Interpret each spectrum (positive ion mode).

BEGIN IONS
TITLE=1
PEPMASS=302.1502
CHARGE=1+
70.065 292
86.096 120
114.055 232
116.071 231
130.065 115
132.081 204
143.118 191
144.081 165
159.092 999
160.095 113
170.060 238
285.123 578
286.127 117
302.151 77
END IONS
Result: C16H19N3O3, [M+H]+: trp-pro or an isomer (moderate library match). NC(Cc1c[nH]c2ccccc12)C(=O)N1CCCC1C(=O)O. Belongs to Carboxylic acids and derivatives. Observed at 2.5 min.
Assigned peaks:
- 132.081 C9H10N+
- 144.081 C10H10N+
- 159.092 C10H11N2+
- 170.060 C11H8NO+
- 285.123 C16H17N2O3+ loss of NH3
- 302.151 C16H20N3O3+ precursor

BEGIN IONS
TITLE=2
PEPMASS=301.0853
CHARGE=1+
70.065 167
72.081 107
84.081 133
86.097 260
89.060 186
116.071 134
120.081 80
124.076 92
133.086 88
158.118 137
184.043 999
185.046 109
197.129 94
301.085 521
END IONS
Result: Formula only (level 4): C12H16N2O5S, [M+H]+. Observed at 1.9 min.
Assigned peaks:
- 70.065 C4H8N+
- 72.081 C4H10N+
- 84.081 C5H10N+
- 86.097 C5H12N+
- 89.060 C4H9O2+
- 116.071 C5H10NO2+
- 120.081 C8H10N+
- 124.076 C7H10NO+
- 133.086 C6H13O3+
- 184.043 C8H10NO2S+
- 197.129 C10H17N2O2+
- 301.085 C12H17N2O5S+ precursor

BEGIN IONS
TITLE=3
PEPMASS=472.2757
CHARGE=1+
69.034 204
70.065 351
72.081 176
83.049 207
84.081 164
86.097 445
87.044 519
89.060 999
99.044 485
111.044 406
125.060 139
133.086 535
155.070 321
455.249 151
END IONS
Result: The ion is C20H42NO11+. (p = 0.97). Observed at 2.5 min.
Assigned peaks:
- 69.034 C4H5O+
- 83.049 C5H7O+
- 87.044 C4H7O2+
- 89.060 C4H9O2+
- 99.044 C5H7O2+
- 111.044 C6H7O2+
- 125.060 C7H9O2+
- 133.086 C6H13O3+
- 155.070 C8H11O3+
- 455.249 C20H39O11+ loss of NH3

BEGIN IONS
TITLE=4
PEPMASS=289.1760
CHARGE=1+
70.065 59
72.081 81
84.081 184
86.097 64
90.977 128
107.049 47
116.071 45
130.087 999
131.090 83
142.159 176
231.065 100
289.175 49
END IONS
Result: Ion C13H25N2O5+, likely [M+H]+ of C13H24N2O5; structure open. Class: Carboxylic acids and derivatives. (p = 0.94). Observed at 1.8 min.
Assigned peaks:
- 70.065 C4H8N+
- 72.081 C4H10N+
- 84.081 C5H10N+
- 86.097 C5H12N+
- 107.049 C7H7O+
- 116.071 C5H10NO2+
- 130.087 C6H12NO2+
- 142.159 C9H20N+
- 289.175 C13H25N2O5+ precursor

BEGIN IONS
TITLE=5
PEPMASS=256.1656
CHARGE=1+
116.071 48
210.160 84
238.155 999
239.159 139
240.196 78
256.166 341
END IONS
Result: Ion C12H22N3O3+, likely [M+H]+ of C12H21N3O3; structure open. Class: Carboxylic acids and derivatives. (p = 0.95). Observed at 2.5 min.
Assigned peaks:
- 116.071 C5H10NO2+
- 210.160 C11H20N3O+ loss of CH2O2
- 238.155 C12H20N3O2+ loss of H2O
- 256.166 C12H22N3O3+ precursor

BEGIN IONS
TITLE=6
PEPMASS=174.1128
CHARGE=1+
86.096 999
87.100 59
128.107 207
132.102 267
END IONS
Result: [M+H]+, C8H15NO3, CC(=O)NC(CC(C)C)C(=O)O, N-acetyl-l-leucine [level 2] A positional isomer or stereoisomer could give the same spectrum. Class: Organic acids and derivatives > Carboxylic acids and derivatives. Observed at 2.4 min.
Assigned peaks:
- 86.096 C5H12N+ loss of C3H4O3
- 128.107 C7H14NO+ loss of CH2O2
- 132.102 C6H14NO2+ loss of C2H2O

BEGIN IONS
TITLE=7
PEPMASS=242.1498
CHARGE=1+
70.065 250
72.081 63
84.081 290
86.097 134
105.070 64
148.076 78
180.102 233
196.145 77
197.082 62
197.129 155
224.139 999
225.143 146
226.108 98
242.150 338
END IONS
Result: The ion is C11H20N3O3+. (p = 0.94). Observed at 1.9 min.
Assigned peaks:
- 70.065 C4H8N+
- 72.081 C4H10N+
- 84.081 C5H10N+
- 86.097 C5H12N+
- 105.070 C8H9+
- 148.076 C9H10NO+ loss of C2H10N2O2
- 180.102 C10H14NO2+ loss of CH6N2O
- 196.145 C10H18N3O+ loss of CH2O2
- 197.129 C10H17N2O2+ loss of CH3NO
- 224.139 C11H18N3O2+ loss of H2O
- 242.150 C11H20N3O3+ precursor

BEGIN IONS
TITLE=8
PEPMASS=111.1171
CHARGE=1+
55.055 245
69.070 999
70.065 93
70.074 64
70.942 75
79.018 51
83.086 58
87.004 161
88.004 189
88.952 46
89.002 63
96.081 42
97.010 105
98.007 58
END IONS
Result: The ion is C8H15+. (p = 0.99). Observed at 2.3 min.
Assigned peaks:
- 55.055 C4H7+ loss of C4H8
- 69.070 C5H9+ loss of C3H6
- 83.086 C6H11+ loss of C2H4

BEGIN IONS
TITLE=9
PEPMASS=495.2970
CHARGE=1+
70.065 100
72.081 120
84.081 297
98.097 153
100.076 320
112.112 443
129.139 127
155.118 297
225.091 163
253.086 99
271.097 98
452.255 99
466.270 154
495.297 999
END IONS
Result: Ion C28H39N4O4+, likely [M+H]+ of C28H38N4O4; structure open. Class: Macrolactams. (p = 0.95). Observed at 2.4 min.
Chance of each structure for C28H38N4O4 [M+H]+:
- O=C1CC2NCCCNCCCCN(CCCN1)C(=O)CCc1ccc(O)c(c1)Oc1ccc2cc1 (in silico) 0.17
- O=C1CC2NCCCNCCCCN(CCCN1)C(=O)C(Cc1ccc(O)cc1)c1cc2ccc1O (in silico) 0.03
- something else 0.80
Assigned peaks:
- 70.065 C4H8N+
- 72.081 C4H10N+
- 84.081 C5H10N+
- 98.097 C6H12N+
- 100.076 C5H10NO+
- 112.112 C7H14N+
- 129.139 C7H17N2+
- 155.118 C8H15N2O+
- 225.091 C15H13O2+
- 253.086 C16H13O3+
- 271.097 C16H15O4+
- 452.255 C26H34N3O4+ loss of C2H5N
- 466.270 C27H36N3O4+ loss of CH3N
- 495.297 C28H39N4O4+ precursor

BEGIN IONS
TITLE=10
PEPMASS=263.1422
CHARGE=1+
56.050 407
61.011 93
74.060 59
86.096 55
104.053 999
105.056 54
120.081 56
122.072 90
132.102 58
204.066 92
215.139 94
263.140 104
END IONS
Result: Ion C11H23N2O3S+, likely [M+H]+ of C11H22N2O3S; structure open. Class: Carboxylic acids and derivatives. (p = 0.97). Observed at 1.8 min.
Chance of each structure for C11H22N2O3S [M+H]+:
- methionylisoleucine, CCC(C)C(NC(=O)C(N)CCSC)C(=O)O 0.30
- Met-Leu, CSCCC(N)C(=O)NC(CC(C)C)C(=O)O 0.17
- something else 0.53
Assigned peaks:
- 56.050 C3H6N+
- 61.011 C2H5S+
- 74.060 C3H8NO+
- 86.096 C5H12N+
- 104.053 C4H10NS+
- 120.081 C8H10N+
- 132.102 C6H14NO2+
- 215.139 C10H19N2O3+ loss of CH4S
- 263.140 C11H23N2O3S+ precursor

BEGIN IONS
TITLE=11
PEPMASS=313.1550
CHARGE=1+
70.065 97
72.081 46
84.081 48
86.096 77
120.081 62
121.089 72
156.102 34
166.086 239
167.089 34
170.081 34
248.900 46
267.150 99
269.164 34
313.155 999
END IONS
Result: Ion C18H21N2O3+, likely [M+H]+ of C18H20N2O3; structure open. Class: Carboxylic acids and derivatives. (p = 0.92). Observed at 1.8 min.
Chance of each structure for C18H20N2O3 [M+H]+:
- Phe-Phe, NC(Cc1ccccc1)C(=O)NC(Cc1ccccc1)C(=O)O 0.14
- something else 0.86
Assigned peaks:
- 70.065 C4H8N+
- 72.081 C4H10N+
- 84.081 C5H10N+
- 86.096 C5H12N+
- 120.081 C8H10N+
- 121.089 C8H11N+•
- 156.102 C8H14NO2+
- 166.086 C9H12NO2+
- 170.081 C8H12NO3+
- 267.150 C17H19N2O+ loss of CH2O2
- 269.164 C17H21N2O+ loss of CO2
- 313.155 C18H21N2O3+ precursor

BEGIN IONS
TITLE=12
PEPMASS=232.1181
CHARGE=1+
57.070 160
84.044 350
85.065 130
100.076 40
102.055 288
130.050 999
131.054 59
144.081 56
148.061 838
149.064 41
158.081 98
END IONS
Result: Ion C10H18NO5+, likely [M+H]+ of C10H17NO5; structure open. Class: Carboxylic acids and derivatives. (p = 0.98). Observed at 2.0 min.
Chance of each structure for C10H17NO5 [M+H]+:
- CC(C)CC(=O)NC(CCC(=O)O)C(=O)O 0.32
- Glu-C5:0, CCCCC(=O)NC(CCC(=O)O)C(=O)O (in silico) 0.03
- something else 0.65
Assigned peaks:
- 57.070 C4H9+
- 84.044 C4H6NO+
- 85.065 C5H9O+
- 100.076 C5H10NO+
- 102.055 C4H8NO2+
- 130.050 C5H8NO3+
- 148.061 C5H10NO4+ loss of C5H8O
- 158.081 C7H12NO3+ loss of C3H6O2

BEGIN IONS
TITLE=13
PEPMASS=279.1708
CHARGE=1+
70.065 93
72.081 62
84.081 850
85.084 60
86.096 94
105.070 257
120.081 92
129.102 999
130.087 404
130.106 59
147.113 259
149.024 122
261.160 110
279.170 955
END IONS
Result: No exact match. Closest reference: a known compound, NCCCCC(NC(=O)Cc1ccccc1)C(=O)O ([M+H]+ 265.1547), shifted by +14.0157 (+CH2). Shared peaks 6, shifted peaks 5. So [M+H]+ of C15H22N2O3. Suggests one more CH2 (methylated form or homolog). The formula is firmer than the structure. Observed at 2.0 min.
Assigned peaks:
- 70.065 C4H8N+
- 84.081 C5H10N+
- 105.070 C8H9+
- 129.102 C6H13N2O+
- 130.087 C6H12NO2+
- 147.113 C6H15N2O2+
- 261.160 C15H21N2O2+ loss of H2O
- 279.170 C15H23N2O3+ precursor

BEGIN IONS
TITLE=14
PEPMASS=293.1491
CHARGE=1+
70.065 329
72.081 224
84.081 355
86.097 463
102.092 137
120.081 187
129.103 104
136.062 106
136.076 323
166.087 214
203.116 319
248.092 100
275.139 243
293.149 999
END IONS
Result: Formula C15H20N2O4 ([M+H]+), rings plus double bonds: 7. No structure assigned. Observed at 2.2 min.
Assigned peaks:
- 70.065 C4H8N+
- 72.081 C4H10N+
- 84.081 C5H10N+
- 86.097 C5H12N+
- 102.092 C5H12NO+
- 120.081 C8H10N+
- 129.103 C6H13N2O+
- 136.062 C7H8N2O+•
- 136.076 C8H10NO+
- 166.087 C9H12NO2+
- 248.092 C13H14NO4+ loss of C2H7N
- 275.139 C15H19N2O3+ loss of H2O
- 293.149 C15H21N2O4+ precursor

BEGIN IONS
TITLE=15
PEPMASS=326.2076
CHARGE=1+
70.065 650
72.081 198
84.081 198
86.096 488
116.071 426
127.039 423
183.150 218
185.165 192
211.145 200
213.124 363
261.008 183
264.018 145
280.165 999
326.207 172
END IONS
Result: Ion C16H28N3O4+, likely [M+H]+ of C16H27N3O4; structure open. (p = 0.96). Observed at 1.9 min.
Chance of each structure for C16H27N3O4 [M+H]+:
- Ile-Pro-Pro, CCC(C)C(N)C(=O)N1CCCC1C(=O)N1CCCC1C(=O)O 0.10
- Leu-Pro-Pro, CC(C)CC(N)C(=O)N1CCCC1C(=O)N1CCCC1C(=O)O 0.05
- Pro-Ile-Pro, CCC(C)C(NC(=O)C1CCCN1)C(=O)N1CCCC1C(=O)O 0.04
- something else 0.81
Assigned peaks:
- 70.065 C4H8N+
- 72.081 C4H10N+
- 84.081 C5H10N+
- 86.096 C5H12N+
- 116.071 C5H10NO2+
- 127.039 C6H7O3+
- 183.150 C10H19N2O+
- 185.165 C10H21N2O+
- 211.145 C11H19N2O2+
- 213.124 C10H17N2O3+
- 280.165 C14H22N3O3+ loss of C2H6O
- 326.207 C16H28N3O4+ precursor

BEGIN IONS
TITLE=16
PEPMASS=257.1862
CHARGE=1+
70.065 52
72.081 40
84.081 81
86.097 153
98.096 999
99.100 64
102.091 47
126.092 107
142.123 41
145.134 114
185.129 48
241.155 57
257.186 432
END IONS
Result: Ion C13H25N2O3+, likely [M+H]+ of C13H24N2O3; structure open. Class: Carboxylic acids and derivatives. (p = 0.83). Observed at 1.9 min.
Assigned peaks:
- 70.065 C4H8N+
- 72.081 C4H10N+
- 84.081 C5H10N+
- 86.097 C5H12N+
- 98.096 C6H12N+
- 102.091 C5H12NO+
- 126.092 C7H12NO+
- 142.123 C8H16NO+
- 145.134 C7H17N2O+
- 185.129 C9H17N2O2+ loss of C4H8O
- 241.155 C12H21N2O3+ loss of CH4
- 257.186 C13H25N2O3+ precursor

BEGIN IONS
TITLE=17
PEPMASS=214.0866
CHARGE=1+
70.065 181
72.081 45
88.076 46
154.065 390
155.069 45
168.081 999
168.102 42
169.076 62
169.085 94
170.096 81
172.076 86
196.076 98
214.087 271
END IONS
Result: The ion is C13H12NO2+. (p = 1.00). Observed at 2.1 min.
Assigned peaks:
- 154.065 C11H8N+ loss of C2H4O2
- 168.081 C12H10N+ loss of CH2O2
- 170.096 C12H12N+ loss of CO2
- 172.076 C11H10NO+ loss of C2H2O
- 196.076 C13H10NO+ loss of H2O
- 214.087 C13H12NO2+ precursor

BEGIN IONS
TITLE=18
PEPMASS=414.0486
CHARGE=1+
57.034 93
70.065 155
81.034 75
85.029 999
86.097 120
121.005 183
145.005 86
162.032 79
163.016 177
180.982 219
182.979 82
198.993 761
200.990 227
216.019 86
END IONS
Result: The ion is C12H23Cl3NO8+. Class: Organooxygen compounds. (p = 1.00). Observed at 2.4 min.
Assigned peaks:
- 57.034 C3H5O+
- 81.034 C5H5O+
- 85.029 C4H5O2+
- 121.005 C4H6ClO2+
- 145.005 C6H6ClO2+
- 162.032 C6H9ClNO2+
- 163.016 C6H8ClO3+
- 180.982 C6H7Cl2O2+
- 198.993 C6H9Cl2O3+
- 216.019 C6H12Cl2NO3+

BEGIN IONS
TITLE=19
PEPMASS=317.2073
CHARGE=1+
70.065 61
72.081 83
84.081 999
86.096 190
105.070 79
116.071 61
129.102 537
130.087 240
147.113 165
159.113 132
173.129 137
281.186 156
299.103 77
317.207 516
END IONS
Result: Ion C15H29N2O5+, likely [M+H]+ of C15H28N2O5; structure open. Class: Carboxylic acids and derivatives. (p = 0.94). Observed at 2.2 min.
Chance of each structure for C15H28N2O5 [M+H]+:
- 9-[[(1S)-5-amino-1-carboxypentyl]amino]-9-oxononanoic acid, NCCCCC(NC(=O)CCCCCCCC(=O)O)C(=O)O (in silico) 0.15
- 9-[[(5S)-5-amino-5-carboxypentyl]amino]-9-oxononanoic acid, NC(CCCCNC(=O)CCCCCCCC(=O)O)C(=O)O 0.07
- something else 0.78
Assigned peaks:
- 70.065 C4H8N+
- 72.081 C4H10N+
- 84.081 C5H10N+
- 86.096 C5H12N+
- 105.070 C8H9+
- 116.071 C5H10NO2+
- 129.102 C6H13N2O+
- 130.087 C6H12NO2+
- 147.113 C6H15N2O2+
- 159.113 C7H15N2O2+
- 173.129 C8H17N2O2+
- 281.186 C15H25N2O3+ loss of 2 H2O
- 317.207 C15H29N2O5+ precursor

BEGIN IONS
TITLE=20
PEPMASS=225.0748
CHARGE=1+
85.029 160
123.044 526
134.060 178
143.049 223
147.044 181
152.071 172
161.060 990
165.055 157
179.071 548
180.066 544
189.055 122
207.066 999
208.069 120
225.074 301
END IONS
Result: Ion C11H13O5+, likely [M+H]+ of C11H12O5; structure open. (p = 0.97). Observed at 2.0 min.
Chance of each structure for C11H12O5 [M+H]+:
- 5-(3,4-dihydroxyphenyl)-4-oxopentanoic acid, O=C(O)CCC(=O)Cc1ccc(O)c(O)c1 0.19
- something else 0.81
Assigned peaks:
- 85.029 C4H5O2+
- 123.044 C7H7O2+
- 143.049 C10H7O+ loss of CH6O4
- 147.044 C9H7O2+ loss of C2H6O3
- 161.060 C10H9O2+ loss of CH2O2 + H2O
- 165.055 C9H9O3+ loss of C2H4O2
- 179.071 C10H11O3+ loss of CH2O2
- 189.055 C11H9O3+ loss of 2 H2O
- 207.066 C11H11O4+ loss of H2O
- 225.074 C11H13O5+ precursor

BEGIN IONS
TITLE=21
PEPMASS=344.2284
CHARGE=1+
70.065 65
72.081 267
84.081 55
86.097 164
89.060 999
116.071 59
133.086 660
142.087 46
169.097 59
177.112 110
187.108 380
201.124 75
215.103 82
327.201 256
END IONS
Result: The ion is C14H34NO8+. Class: Organooxygen compounds. (p = 1.00). Observed at 2.2 min.
Assigned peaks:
- 89.060 C4H9O2+
- 133.086 C6H13O3+
- 177.112 C8H17O4+
- 327.201 C14H31O8+ loss of NH3

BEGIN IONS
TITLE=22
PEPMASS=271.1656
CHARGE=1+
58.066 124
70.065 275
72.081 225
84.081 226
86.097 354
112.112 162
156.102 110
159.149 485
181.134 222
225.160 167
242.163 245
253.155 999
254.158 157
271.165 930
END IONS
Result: Ion C13H23N2O4+, likely [M+H]+ of C13H22N2O4; structure open. (p = 0.78). Observed at 2.2 min.
Assigned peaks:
- 58.066 C3H8N+
- 70.065 C4H8N+
- 72.081 C4H10N+
- 84.081 C5H10N+
- 86.097 C5H12N+
- 112.112 C7H14N+
- 156.102 C8H14NO2+
- 159.149 C8H19N2O+
- 181.134 C10H17N2O+ loss of C3H6O3
- 225.160 C12H21N2O2+ loss of CH2O2
- 253.155 C13H21N2O3+ loss of H2O
- 271.165 C13H23N2O4+ precursor

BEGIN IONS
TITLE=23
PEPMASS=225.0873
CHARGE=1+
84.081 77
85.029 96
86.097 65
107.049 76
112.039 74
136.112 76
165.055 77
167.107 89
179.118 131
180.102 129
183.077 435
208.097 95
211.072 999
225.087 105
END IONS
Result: Ion C10H13N2O4+, likely [M+H]+ of C10H12N2O4; structure open. (p = 0.93). Observed at 2.2 min.
Assigned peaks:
- 84.081 C5H10N+
- 85.029 C4H5O2+
- 107.049 C7H7O+
- 112.039 C5H6NO2+
- 165.055 C9H9O3+ loss of CH4N2O
- 183.077 C8H11N2O3+ loss of C2H2O
- 211.072 C9H11N2O4+ loss of CH2
- 225.087 C10H13N2O4+ precursor

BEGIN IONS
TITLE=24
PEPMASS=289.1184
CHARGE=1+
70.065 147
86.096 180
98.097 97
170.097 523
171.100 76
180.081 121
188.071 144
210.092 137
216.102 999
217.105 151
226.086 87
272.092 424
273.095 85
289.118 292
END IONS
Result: Ion C15H17N2O4+, likely [M+H]+ of C15H16N2O4; structure open. Class: Harmala alkaloids. (p = 0.94). Observed at 2.3 min.
Chance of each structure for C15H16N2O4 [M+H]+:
- O=C(O)CCC1NC(C(=O)O)Cc2c1[nH]c1ccccc21 0.50
- O=C(O)CCC1(C(=O)O)NCCc2c1[nH]c1ccccc21 0.05
- something else 0.45
Assigned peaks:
- 70.065 C4H8N+
- 86.096 C5H12N+
- 98.097 C6H12N+
- 170.097 C12H12N+
- 180.081 C13H10N+
- 188.071 C11H10NO2+
- 210.092 C14H12NO+ loss of CH5NO3
- 216.102 C13H14NO2+ loss of C2H3NO2
- 226.086 C14H12NO2+ loss of CH5NO2
- 272.092 C15H14NO4+ loss of NH3
- 289.118 C15H17N2O4+ precursor

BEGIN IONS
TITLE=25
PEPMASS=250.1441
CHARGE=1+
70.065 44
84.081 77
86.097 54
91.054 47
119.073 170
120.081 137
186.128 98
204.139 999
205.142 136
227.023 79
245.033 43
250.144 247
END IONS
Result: The ion is C14H20NO3+. Class: Carboxylic acids and derivatives. (p = 1.00). Observed at 2.1 min.
Assigned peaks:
- 70.065 C4H8N+
- 84.081 C5H10N+
- 86.097 C5H12N+
- 91.054 C7H7+
- 119.073 C8H9N+•
- 120.081 C8H10N+
- 186.128 C13H16N+ loss of CH2O2 + H2O
- 204.139 C13H18NO+ loss of CH2O2
- 250.144 C14H20NO3+ precursor

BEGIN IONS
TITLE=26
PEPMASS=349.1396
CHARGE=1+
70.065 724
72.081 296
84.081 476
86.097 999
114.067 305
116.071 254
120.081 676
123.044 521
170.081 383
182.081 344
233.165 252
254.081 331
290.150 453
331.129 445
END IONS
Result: Tentative composition C17H21N2O6+. (p = 0.79). Observed at 2.4 min.
Assigned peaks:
- 70.065 C4H8N+
- 72.081 C4H10N+
- 84.081 C5H10N+
- 86.097 C5H12N+
- 116.071 C5H10NO2+
- 120.081 C8H10N+
- 123.044 C7H7O2+
- 170.081 C8H12NO3+
- 182.081 C9H12NO3+
- 233.165 C14H21N2O+
- 254.081 C15H12NO3+ loss of C2H9NO3
- 331.129 C17H19N2O5+ loss of H2O

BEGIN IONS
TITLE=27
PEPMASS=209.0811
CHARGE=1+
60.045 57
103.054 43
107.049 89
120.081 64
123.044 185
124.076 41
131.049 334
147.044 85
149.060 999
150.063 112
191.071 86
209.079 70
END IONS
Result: The ion is C11H13O4+. (p = 1.00). Observed at 2.4 min.
Assigned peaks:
- 103.054 C8H7+
- 107.049 C7H7O+
- 123.044 C7H7O2+ loss of C4H6O2
- 131.049 C9H7O+ loss of C2H6O3
- 147.044 C9H7O2+ loss of C2H6O2
- 149.060 C9H9O2+ loss of C2H4O2
- 191.071 C11H11O3+ loss of H2O
- 209.079 C11H13O4+ precursor

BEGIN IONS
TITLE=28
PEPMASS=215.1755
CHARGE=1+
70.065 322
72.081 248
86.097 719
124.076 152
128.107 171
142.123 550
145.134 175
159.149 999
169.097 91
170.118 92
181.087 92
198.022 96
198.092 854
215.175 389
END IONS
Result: Ion C11H23N2O2+, likely [M+H]+ of C11H22N2O2; structure open. Class: Carboxylic acids and derivatives. (p = 0.93). Observed at 2.2 min.
Chance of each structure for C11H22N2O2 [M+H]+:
- N-[5-(propanoylamino)pentyl]propanamide, CCC(=O)NCCCCCNC(=O)CC 0.48
- something else 0.52
Assigned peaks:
- 70.065 C4H8N+
- 72.081 C4H10N+
- 86.097 C5H12N+
- 128.107 C7H14NO+ loss of C4H9NO
- 142.123 C8H16NO+ loss of C3H7NO
- 145.134 C7H17N2O+ loss of C4H6O
- 159.149 C8H19N2O+ loss of C3H4O
- 170.118 C9H16NO2+ loss of C2H7N
- 215.175 C11H23N2O2+ precursor

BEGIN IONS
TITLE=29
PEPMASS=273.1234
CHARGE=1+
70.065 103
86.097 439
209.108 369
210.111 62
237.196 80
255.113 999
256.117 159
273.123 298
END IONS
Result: Ion C15H17N2O3+, likely [M+H]+ of C15H16N2O3; structure open. Class: Carboxylic acids and derivatives. (p = 0.77). Observed at 2.4 min.
Assigned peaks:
- 70.065 C4H8N+
- 86.097 C5H12N+
- 209.108 C14H13N2+ loss of CH2O2 + H2O
- 255.113 C15H15N2O2+ loss of H2O
- 273.123 C15H17N2O3+ precursor

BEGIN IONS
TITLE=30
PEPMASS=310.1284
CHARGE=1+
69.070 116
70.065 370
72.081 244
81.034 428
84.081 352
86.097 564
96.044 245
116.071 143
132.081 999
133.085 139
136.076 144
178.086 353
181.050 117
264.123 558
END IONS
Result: Ion C15H20NO6+, likely [M+H]+ of C15H19NO6; structure open. (p = 0.92). Observed at 2.4 min.
Assigned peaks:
- 69.070 C5H9+
- 70.065 C4H8N+
- 72.081 C4H10N+
- 81.034 C5H5O+
- 84.081 C5H10N+
- 86.097 C5H12N+
- 96.044 C5H6NO+
- 116.071 C5H10NO2+
- 132.081 C9H10N+
- 136.076 C8H10NO+
- 178.086 C10H12NO2+
- 181.050 C9H9O4+
- 264.123 C14H18NO4+ loss of CH2O2

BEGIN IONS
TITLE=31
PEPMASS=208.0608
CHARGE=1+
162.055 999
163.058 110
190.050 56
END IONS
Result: Ion C10H10NO4+, likely [M+H]+ of C10H9NO4; structure open. (p = 0.92). Observed at 1.9 min.
Assigned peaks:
- 162.055 C9H8NO2+ loss of CH2O2
- 190.050 C10H8NO3+ loss of H2O

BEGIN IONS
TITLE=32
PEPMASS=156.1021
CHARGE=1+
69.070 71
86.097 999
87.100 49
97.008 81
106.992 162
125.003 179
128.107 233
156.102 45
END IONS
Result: The ion is C8H14NO2+. (p = 1.00). Observed at 2.3 min.
Assigned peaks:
- 69.070 C5H9+ loss of C3H5NO2
- 86.097 C5H12N+ loss of C3H2O2
- 128.107 C7H14NO+ loss of CO
- 156.102 C8H14NO2+ precursor

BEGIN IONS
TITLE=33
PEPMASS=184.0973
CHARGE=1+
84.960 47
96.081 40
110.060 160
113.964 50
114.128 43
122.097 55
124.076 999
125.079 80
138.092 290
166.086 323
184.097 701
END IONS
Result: Ion C9H14NO3+, likely [M+H]+ of C9H13NO3; structure open. (p = 0.90). Observed at 2.4 min.
Chance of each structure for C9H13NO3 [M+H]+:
- CC1(C)OC(=O)C2C(=O)NCCC21 0.07
- O=C(O)CC12CCCN1C(=O)CC2 (in silico) 0.04
- something else 0.89
Assigned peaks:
- 96.081 C6H10N+ loss of C3H4O3
- 110.060 C6H8NO+ loss of C3H6O2
- 122.097 C8H12N+ loss of CH2O3
- 124.076 C7H10NO+ loss of C2H4O2
- 138.092 C8H12NO+ loss of CH2O2
- 166.086 C9H12NO2+ loss of H2O
- 184.097 C9H14NO3+ precursor
